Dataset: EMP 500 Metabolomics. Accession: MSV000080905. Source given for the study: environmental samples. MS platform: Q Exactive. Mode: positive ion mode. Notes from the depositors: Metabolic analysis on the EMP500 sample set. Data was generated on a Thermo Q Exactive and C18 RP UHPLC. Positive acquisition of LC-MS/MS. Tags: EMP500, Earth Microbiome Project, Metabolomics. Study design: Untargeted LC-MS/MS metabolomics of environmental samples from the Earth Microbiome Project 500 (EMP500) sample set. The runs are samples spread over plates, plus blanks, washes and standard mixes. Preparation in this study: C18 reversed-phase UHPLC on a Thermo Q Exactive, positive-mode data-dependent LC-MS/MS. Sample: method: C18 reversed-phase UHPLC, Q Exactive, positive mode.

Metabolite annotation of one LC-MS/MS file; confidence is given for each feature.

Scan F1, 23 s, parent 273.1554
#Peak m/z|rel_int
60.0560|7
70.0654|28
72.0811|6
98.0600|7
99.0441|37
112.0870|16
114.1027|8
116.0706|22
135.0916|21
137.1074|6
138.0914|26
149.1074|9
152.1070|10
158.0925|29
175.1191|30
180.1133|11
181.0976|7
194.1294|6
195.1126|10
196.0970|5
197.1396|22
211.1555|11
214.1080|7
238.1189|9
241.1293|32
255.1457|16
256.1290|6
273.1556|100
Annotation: Likely formula C11H20N4O4 ([M+H]+, ion C11H21N4O4+). Likely class: Carboxylic acids and derivatives. Estimated probability 0.95.
Fragment ions: 70.0654 = C4H8N+ | 72.0811 = C4H10N+ | 98.0600 = C5H8NO+ | 99.0441 = C5H7O2+ | 112.0870 = C5H10N3+ | 114.1027 = C5H12N3+ | 116.0706 = C5H10NO2+ | 135.0916 = C8H11N2+ | 137.1074 = C8H13N2+ | 138.0914 = C8H12NO+ | 149.1074 = C9H13N2+ | 152.1070 = C9H14NO+ | 158.0925 = C6H12N3O2+ | 175.1191 = C6H15N4O2+ | 180.1133 = C9H14N3O+ | 181.0976 = C9H13N2O2+ | 194.1294 = C10H16N3O+ | 195.1126 = C10H15N2O2+ | 196.0970 = C10H14NO3+ | 197.1396 = C9H17N4O+ | 211.1555 = C10H19N4O+ | 214.1080 = C10H16NO4+ | 238.1189 = C11H16N3O3+ | 241.1293 = C10H17N4O3+ | 255.1457 = C11H19N4O3+ | 256.1290 = C11H18N3O4+ | 273.1556 = precursor
Ranked candidates for C11H20N4O4 [M+H]+: CC(=O)CCC(=O)NC(CCCNC(=N)N)C(=O)O (in silico) (0.12) | not listed (0.88)

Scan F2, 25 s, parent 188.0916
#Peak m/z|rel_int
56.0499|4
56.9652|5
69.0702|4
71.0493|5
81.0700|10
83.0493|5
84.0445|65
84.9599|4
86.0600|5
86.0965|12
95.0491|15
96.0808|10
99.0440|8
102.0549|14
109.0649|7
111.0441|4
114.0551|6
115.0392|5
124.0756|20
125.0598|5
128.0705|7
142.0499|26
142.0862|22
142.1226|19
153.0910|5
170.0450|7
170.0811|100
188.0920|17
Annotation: Likely formula C8H13NO4 ([M+H]+, ion C8H14NO4+). Estimated probability 0.76.
Fragment ions: 69.0702 = C5H9+ | 71.0493 = C4H7O+ | 81.0700 = C6H9+ | 83.0493 = C5H7O+ | 84.0445 = C4H6NO+ | 86.0600 = C4H8NO+ | 86.0965 = C5H12N+ | 95.0491 = C6H7O+ | 96.0808 = C6H10N+ | 99.0440 = C5H7O2+ | 102.0549 = C4H8NO2+ | 109.0649 = C7H9O+ | 111.0441 = C6H7O2+ | 114.0551 = C5H8NO2+ | 115.0392 = C5H7O3+ | 124.0756 = C7H10NO+ | 125.0598 = C7H9O2+ | 128.0705 = C6H10NO2+ | 142.0499 = C6H8NO3+ | 142.0862 = C7H12NO2+ | 170.0811 = C8H12NO3+ | 188.0920 = precursor

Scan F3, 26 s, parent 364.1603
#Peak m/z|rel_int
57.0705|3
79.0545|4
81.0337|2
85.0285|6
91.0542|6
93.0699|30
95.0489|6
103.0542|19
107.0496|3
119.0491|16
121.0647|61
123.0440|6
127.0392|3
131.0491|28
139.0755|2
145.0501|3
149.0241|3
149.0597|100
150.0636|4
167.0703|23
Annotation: C15H22O9, [M+NH4]+: aucubin or an isomer (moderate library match). OC1C(CO)OC(OC2OC=CC3C(O)C=C(CO)C23)C(O)C1O. Belongs to Lipids and lipid-like molecules > Prenol lipids.
Fragment ions: 79.0545 = C6H7+ | 81.0337 = C5H5O+ | 85.0285 = C4H5O2+ | 91.0542 = C7H7+ | 93.0699 = C7H9+ | 95.0489 = C6H7O+ | 103.0542 = C8H7+ | 107.0496 = C7H7O+ | 119.0491 = C8H7O+ | 121.0647 = C8H9O+ | 123.0440 = C7H7O2+ | 127.0392 = C6H7O3+ | 131.0491 = C9H7O+ | 145.0501 = C6H9O4+ | 149.0597 = C9H9O2+ | 167.0703 = C9H11O3+

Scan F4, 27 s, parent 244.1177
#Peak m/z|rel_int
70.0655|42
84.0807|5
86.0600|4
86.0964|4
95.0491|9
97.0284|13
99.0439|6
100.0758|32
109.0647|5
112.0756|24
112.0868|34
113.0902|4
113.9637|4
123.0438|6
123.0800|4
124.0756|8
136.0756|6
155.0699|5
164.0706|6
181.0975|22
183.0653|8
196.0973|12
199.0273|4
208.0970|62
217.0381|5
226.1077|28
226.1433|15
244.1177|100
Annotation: The ion is C11H18NO5+. Estimated probability 0.99.
Fragment ions: 70.0655 = C4H8N+ | 84.0807 = C5H10N+ | 86.0600 = C4H8NO+ | 86.0964 = C5H12N+ | 95.0491 = C6H7O+ | 97.0284 = C5H5O2+ | 99.0439 = C5H7O2+ | 100.0758 = C5H10NO+ | 109.0647 = C7H9O+ | 112.0756 = C6H10NO+ | 123.0438 = C7H7O2+ | 123.0800 = C8H11O+ | 124.0756 = C7H10NO+ | 136.0756 = C8H10NO+ | 155.0699 = C8H11O3+ | 164.0706 = C9H10NO2+ | 183.0653 = C9H11O4+ | 196.0973 = C10H14NO3+ | 208.0970 = C11H14NO3+ | 226.1077 = C11H16NO4+ | 244.1177 = precursor

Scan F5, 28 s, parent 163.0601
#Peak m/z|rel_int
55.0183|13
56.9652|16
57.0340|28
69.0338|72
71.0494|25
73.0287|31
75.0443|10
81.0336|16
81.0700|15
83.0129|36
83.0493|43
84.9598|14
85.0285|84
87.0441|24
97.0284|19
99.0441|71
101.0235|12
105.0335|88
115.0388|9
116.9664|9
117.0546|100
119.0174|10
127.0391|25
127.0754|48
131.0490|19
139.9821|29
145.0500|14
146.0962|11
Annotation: The ion is C6H11O5+. Estimated probability 1.00.
Fragment ions: 55.0183 = C3H3O+ | 57.0340 = C3H5O+ | 69.0338 = C4H5O+ | 71.0494 = C4H7O+ | 73.0287 = C3H5O2+ | 75.0443 = C3H7O2+ | 81.0336 = C5H5O+ | 83.0129 = C4H3O2+ | 83.0493 = C5H7O+ | 85.0285 = C4H5O2+ | 87.0441 = C4H7O2+ | 97.0284 = C5H5O2+ | 99.0441 = C5H7O2+ | 101.0235 = C4H5O3+ | 115.0388 = C5H7O3+ | 117.0546 = C5H9O3+ | 127.0391 = C6H7O3+ | 145.0500 = C6H9O4+

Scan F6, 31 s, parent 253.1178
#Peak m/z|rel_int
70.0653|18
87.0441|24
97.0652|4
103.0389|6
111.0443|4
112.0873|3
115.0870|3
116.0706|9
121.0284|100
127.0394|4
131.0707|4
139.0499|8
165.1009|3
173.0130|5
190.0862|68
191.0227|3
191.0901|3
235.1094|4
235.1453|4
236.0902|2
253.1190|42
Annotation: Likely formula C12H16N2O4 ([M+H]+, ion C12H17N2O4+). Estimated probability 0.97.
Fragment ions: 70.0653 = C4H8N+ | 87.0441 = C4H7O2+ | 103.0389 = C4H7O3+ | 116.0706 = C5H10NO2+ | 121.0284 = C7H5O2+ | 131.0707 = C6H11O3+ | 139.0499 = C6H7N2O2+ | 190.0862 = C11H12NO2+ | 253.1190 = precursor
Ranked candidates for C12H16N2O4 [M+H]+: NC(CCCNC(=O)c1cccc(O)c1)C(=O)O (in silico) (0.13) | NC(CCCNC(=O)c1ccccc1O)C(=O)O (in silico) (0.07) | 5-amino-2-[(2-hydroxybenzoyl)amino]pentanoic acid, NCCCC(NC(=O)c1ccccc1O)C(=O)O (0.03) | not listed (0.77)

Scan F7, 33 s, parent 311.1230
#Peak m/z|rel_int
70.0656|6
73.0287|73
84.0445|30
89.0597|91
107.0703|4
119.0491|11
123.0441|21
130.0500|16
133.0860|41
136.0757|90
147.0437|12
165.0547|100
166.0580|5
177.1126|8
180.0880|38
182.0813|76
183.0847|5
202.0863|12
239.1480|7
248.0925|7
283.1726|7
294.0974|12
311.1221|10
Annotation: C14H18N2O6, [M+H]+: Glutamyltyrosine or an isomer (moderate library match). NC(CCC(O)=NC(Cc1ccc(O)cc1)C(=O)O)C(=O)O. Compound class: Organic acids and derivatives / Carboxylic acids and derivatives.
Fragment ions: 84.0445 = C4H6NO+ | 119.0491 = C8H7O+ | 123.0441 = C7H7O2+ | 130.0500 = C5H8NO3+ | 136.0757 = C8H10NO+ | 147.0437 = C9H7O2+ | 165.0547 = C9H9O3+ | 182.0813 = C9H12NO3+ | 202.0863 = C12H12NO2+ | 248.0925 = C13H14NO4+ | 294.0974 = C14H16NO6+ | 311.1221 = precursor

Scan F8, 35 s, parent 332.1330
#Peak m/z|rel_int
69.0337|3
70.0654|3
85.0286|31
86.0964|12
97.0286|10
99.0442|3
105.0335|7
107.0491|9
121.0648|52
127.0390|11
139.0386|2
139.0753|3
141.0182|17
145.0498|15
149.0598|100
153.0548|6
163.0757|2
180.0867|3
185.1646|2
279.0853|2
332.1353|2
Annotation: Likely formula C14H18O8 ([M+NH4]+, ion C14H22NO8+). Estimated probability 0.94.
Fragment ions: 85.0286 = C4H5O2+ | 97.0286 = C5H5O2+ | 105.0335 = C7H5O+ | 107.0491 = C7H7O+ | 121.0648 = C8H9O+ | 127.0390 = C6H7O3+ | 141.0182 = C6H5O4+ | 145.0498 = C6H9O4+ | 149.0598 = C9H9O2+ | 153.0548 = C8H9O3+ | 332.1353 = precursor

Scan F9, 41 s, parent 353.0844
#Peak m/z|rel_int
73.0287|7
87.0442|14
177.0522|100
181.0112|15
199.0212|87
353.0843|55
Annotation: The ion is C14H18NaO9+. Likely class: Organooxygen compounds. Estimated probability 0.97.
Fragment ions: 73.0287 = C3H5O2+ | 87.0442 = C4H7O2+ | 177.0522 = C8H10NaO3+ | 181.0112 = C6H6NaO5+ | 199.0212 = C6H8NaO6+ | 353.0843 = precursor
Ranked candidates for C14H18O9 [M+Na]+: CCc1cc(O)c(OC2OC(C(=O)O)C(O)C(O)C2O)c(O)c1 (0.13) | not listed (0.87)

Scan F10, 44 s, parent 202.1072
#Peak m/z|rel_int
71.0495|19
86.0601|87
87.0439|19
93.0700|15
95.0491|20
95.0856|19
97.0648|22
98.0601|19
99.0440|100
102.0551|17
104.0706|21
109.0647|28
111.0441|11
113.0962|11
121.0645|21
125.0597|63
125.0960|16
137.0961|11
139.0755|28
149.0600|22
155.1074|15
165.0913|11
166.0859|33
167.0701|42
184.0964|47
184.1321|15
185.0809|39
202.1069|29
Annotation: The ion is C9H16NO4+. Estimated probability 1.00.
Fragment ions: 71.0495 = C4H7O+ | 86.0601 = C4H8NO+ | 87.0439 = C4H7O2+ | 93.0700 = C7H9+ | 95.0491 = C6H7O+ | 95.0856 = C7H11+ | 97.0648 = C6H9O+ | 98.0601 = C5H8NO+ | 99.0440 = C5H7O2+ | 102.0551 = C4H8NO2+ | 104.0706 = C4H10NO2+ | 109.0647 = C7H9O+ | 111.0441 = C6H7O2+ | 113.0962 = C7H13O+ | 121.0645 = C8H9O+ | 125.0597 = C7H9O2+ | 125.0960 = C8H13O+ | 139.0755 = C8H11O2+ | 149.0600 = C9H9O2+ | 166.0859 = C9H12NO2+ | 167.0701 = C9H11O3+ | 184.0964 = C9H14NO3+ | 185.0809 = C9H13O4+ | 202.1069 = precursor

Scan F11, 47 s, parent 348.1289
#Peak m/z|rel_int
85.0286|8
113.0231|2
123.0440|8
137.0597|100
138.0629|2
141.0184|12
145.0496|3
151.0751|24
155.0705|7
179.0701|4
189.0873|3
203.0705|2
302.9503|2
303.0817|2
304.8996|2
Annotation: Likely formula C14H18O9 ([M+NH4]+, ion C14H22NO9+). Likely class: Organooxygen compounds. Estimated probability 0.72.
Fragment ions: 85.0286 = C4H5O2+ | 123.0440 = C7H7O2+ | 137.0597 = C8H9O2+ | 141.0184 = C6H5O4+ | 151.0751 = C9H11O2+ | 155.0705 = C8H11O3+ | 179.0701 = C10H11O3+

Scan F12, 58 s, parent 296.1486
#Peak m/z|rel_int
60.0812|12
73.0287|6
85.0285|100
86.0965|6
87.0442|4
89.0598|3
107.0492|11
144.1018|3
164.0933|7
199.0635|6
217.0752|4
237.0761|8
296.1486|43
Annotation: The ion is C15H22NO5+. Estimated probability 1.00.
Fragment ions: 60.0812 = C3H10N+ | 73.0287 = C3H5O2+ | 85.0285 = C4H5O2+ | 86.0965 = C5H12N+ | 87.0442 = C4H7O2+ | 107.0492 = C7H7O+ | 237.0761 = C12H13O5+ | 296.1486 = precursor
Ranked candidates for C15H21NO5 [M+H]+: 4-hydroxyphenylacetoylcarnitine, C[N+](C)(C)CC(CC(=O)[O-])OC(=O)Cc1ccc(O)cc1 (0.28) | C[N+](C)(C)CC(CC(=O)[O-])OC(=O)Cc1cccc(O)c1 (in silico) (0.03) | not listed (0.69)

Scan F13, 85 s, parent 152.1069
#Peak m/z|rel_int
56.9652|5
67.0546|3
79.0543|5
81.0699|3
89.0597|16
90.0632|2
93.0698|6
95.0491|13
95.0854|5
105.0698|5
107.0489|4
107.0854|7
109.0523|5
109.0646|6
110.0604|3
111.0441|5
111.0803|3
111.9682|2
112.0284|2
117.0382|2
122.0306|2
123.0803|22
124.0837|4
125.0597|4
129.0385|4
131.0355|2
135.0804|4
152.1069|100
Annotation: Likely formula C9H13NO ([M+H]+, ion C9H14NO+). Estimated probability 0.93.
Fragment ions: 67.0546 = C5H7+ | 79.0543 = C6H7+ | 81.0699 = C6H9+ | 93.0698 = C7H9+ | 95.0491 = C6H7O+ | 95.0854 = C7H11+ | 105.0698 = C8H9+ | 107.0489 = C7H7O+ | 107.0854 = C8H11+ | 109.0523 = C6H7NO+• | 109.0646 = C7H9O+ | 110.0604 = C6H8NO+ | 111.0803 = C7H11O+ | 123.0803 = C8H11O+ | 135.0804 = C9H11O+ | 152.1069 = precursor

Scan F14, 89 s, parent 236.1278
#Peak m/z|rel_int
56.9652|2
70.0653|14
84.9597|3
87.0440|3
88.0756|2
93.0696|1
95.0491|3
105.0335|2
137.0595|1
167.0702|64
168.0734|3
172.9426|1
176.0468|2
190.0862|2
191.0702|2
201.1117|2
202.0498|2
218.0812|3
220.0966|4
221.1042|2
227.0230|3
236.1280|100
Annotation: The ion is C13H18NO3+. Estimated probability 0.98.
Fragment ions: 70.0653 = C4H8N+ | 87.0440 = C4H7O2+ | 95.0491 = C6H7O+ | 167.0702 = C9H11O3+ | 220.0966 = C12H14NO3+ | 236.1280 = precursor

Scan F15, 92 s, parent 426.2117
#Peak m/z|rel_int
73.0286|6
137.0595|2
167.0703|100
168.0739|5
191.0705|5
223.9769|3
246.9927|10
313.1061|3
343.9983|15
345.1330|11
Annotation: Likely formula C21H28O8 ([M+NH4]+, ion C21H32NO8+). Estimated probability 0.92.
Fragment ions: 73.0286 = C3H5O2+ | 167.0703 = C9H11O3+ | 191.0705 = C11H11O3+ | 345.1330 = C19H21O6+

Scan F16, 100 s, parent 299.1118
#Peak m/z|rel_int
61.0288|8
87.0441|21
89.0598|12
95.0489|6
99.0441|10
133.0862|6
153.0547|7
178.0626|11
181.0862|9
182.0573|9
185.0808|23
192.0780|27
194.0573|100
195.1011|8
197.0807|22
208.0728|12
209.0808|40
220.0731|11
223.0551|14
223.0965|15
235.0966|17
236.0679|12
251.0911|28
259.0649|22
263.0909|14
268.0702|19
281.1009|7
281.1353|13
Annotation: The ion is C14H19O7+. Estimated probability 0.98.
Fragment ions: 61.0288 = C2H5O2+ | 87.0441 = C4H7O2+ | 89.0598 = C4H9O2+ | 95.0489 = C6H7O+ | 99.0441 = C5H7O2+ | 133.0862 = C6H13O3+ | 153.0547 = C8H9O3+ | 178.0626 = C10H10O3+• | 181.0862 = C10H13O3+ | 185.0808 = C9H13O4+ | 192.0780 = C11H12O3+• | 194.0573 = C10H10O4+• | 195.1011 = C11H15O3+ | 197.0807 = C10H13O4+ | 208.0728 = C11H12O4+• | 209.0808 = C11H13O4+ | 220.0731 = C12H12O4+• | 223.0965 = C12H15O4+ | 235.0966 = C13H15O4+ | 236.0679 = C12H12O5+• | 251.0911 = C13H15O5+ | 263.0909 = C14H15O5+ | 281.1009 = C14H17O6+

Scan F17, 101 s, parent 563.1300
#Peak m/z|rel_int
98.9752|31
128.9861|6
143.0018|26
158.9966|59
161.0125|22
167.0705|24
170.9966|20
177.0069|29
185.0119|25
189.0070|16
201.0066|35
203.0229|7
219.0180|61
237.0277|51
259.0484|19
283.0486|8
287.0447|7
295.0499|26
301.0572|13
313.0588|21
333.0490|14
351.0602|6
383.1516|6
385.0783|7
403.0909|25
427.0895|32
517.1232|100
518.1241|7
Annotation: Not annotated.

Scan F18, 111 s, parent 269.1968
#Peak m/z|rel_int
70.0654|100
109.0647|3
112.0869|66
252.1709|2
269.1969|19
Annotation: Ion formula probably C13H25N4O2+. Estimated probability 0.71.
Fragment ions: 70.0654 = C4H8N+ | 112.0869 = C5H10N3+ | 269.1969 = precursor

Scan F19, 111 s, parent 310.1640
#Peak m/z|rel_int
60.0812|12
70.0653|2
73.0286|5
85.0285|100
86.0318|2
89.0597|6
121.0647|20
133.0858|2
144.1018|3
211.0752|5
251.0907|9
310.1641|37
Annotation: The ion is C16H24NO5+. Estimated probability 0.94.
Fragment ions: 60.0812 = C3H10N+ | 73.0286 = C3H5O2+ | 85.0285 = C4H5O2+ | 89.0597 = C4H9O2+ | 121.0647 = C8H9O+ | 211.0752 = C14H11O2+ | 251.0907 = C13H15O5+ | 310.1641 = precursor

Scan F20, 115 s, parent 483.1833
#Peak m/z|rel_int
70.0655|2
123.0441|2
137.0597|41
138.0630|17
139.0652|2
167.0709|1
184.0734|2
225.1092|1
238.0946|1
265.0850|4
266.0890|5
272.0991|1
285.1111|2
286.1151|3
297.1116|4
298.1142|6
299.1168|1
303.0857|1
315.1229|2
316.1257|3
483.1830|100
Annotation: No confident match or formula.

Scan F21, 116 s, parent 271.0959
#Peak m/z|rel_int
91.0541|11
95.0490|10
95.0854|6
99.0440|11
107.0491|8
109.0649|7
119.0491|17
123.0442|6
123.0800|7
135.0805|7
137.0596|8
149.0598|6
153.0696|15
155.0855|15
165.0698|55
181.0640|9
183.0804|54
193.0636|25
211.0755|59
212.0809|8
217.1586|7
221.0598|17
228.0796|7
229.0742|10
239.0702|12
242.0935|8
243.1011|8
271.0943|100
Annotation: Unassigned.

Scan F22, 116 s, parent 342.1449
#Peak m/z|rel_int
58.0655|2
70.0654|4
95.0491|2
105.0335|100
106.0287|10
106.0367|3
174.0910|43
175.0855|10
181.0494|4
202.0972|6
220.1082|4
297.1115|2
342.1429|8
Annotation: Likely formula C18H19N3O4 ([M+H]+, ion C18H20N3O4+). Likely class: Carboxylic acids and derivatives. Estimated probability 0.98.
Fragment ions: 70.0654 = C4H8N+ | 105.0335 = C7H5O+ | 106.0287 = C6H4NO+ | 174.0910 = C11H12NO+ | 202.0972 = C11H12N3O+ | 220.1082 = C11H14N3O2+ | 342.1429 = precursor
Ranked candidates for C18H19N3O4 [M+H]+: O=C(NCCCC(NC(=O)c1cccnc1)C(=O)O)c1ccccc1 (in silico) (0.14) | O=C(NCCCC(NC(=O)c1ccccc1)C(=O)O)c1cccnc1 (in silico) (0.11) | not listed (0.75)
